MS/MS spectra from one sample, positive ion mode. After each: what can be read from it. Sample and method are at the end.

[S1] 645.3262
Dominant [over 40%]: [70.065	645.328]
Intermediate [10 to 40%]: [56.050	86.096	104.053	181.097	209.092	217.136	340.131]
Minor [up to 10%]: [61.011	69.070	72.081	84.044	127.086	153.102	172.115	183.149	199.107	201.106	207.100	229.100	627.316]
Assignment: Ion C30H43F2N10O2S+; neutral C30H42F2N10O2S, RDBE 14; structure open. RT = 262 s.
Assigned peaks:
- 645.328 C30H43F2N10O2S+ precursor
- 627.316 C30H41F2N10OS+ (H2O lost)
- 217.136 C10H21N2OS+
- 201.106 C9H17N2OS+
- 183.149 C10H19N2O+
- 172.115 C9H18NS+
- 153.102 C8H13N2O+
- 127.086 C6H11N2O+
- 104.053 C4H10NS+
- 86.096 C5H12N+
- 84.044 C4H6NO+
- 72.081 C4H10N+
- 70.065 C4H8N+
- 69.070 C5H9+
- 61.011 C2H5S+
- 56.050 C3H6N+

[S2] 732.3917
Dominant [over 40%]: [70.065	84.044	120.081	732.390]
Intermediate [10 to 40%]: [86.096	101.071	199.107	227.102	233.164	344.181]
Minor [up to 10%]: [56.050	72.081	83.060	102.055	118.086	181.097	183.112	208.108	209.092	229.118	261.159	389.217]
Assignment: Ion formula C35H54N7O10+; adduct and structure open. Class: Carboxylic acids and derivatives. RT = 261 s.
Assigned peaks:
- 732.390 C35H54N7O10+ precursor
- 344.181 C15H26N3O6+
- 261.159 C15H21N2O2+
- 233.164 C14H21N2O+
- 229.118 C10H17N2O4+
- 227.102 C10H15N2O4+
- 208.108 C10H14N3O2+
- 199.107 C9H15N2O3+
- 183.112 C9H15N2O2+
- 181.097 C9H13N2O2+
- 120.081 C8H10N+
- 118.086 C5H12NO2+
- 102.055 C4H8NO2+
- 101.071 C4H9N2O+
- 86.096 C5H12N+
- 84.044 C4H6NO+
- 83.060 C4H7N2+
- 72.081 C4H10N+
- 70.065 C4H8N+

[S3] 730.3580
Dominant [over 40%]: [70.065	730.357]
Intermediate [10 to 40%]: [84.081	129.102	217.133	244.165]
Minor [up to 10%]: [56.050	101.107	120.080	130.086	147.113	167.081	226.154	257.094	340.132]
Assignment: Ion formula C35H52N7O8S+; adduct and structure open. Class: Polypeptides. RT = 263 s.
Assigned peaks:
- 730.357 C35H52N7O8S+ precursor
- 244.165 C11H22N3O3+
- 226.154 C11H20N3O2+
- 217.133 C13H17N2O+
- 167.081 C8H11N2O2+
- 147.113 C6H15N2O2+
- 130.086 C6H12NO2+
- 129.102 C6H13N2O+
- 84.081 C5H10N+
- 70.065 C4H8N+

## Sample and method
MS platform: Q Exactive
Run type: blank
Data set: P aeruginosa specialized metabolome
Repository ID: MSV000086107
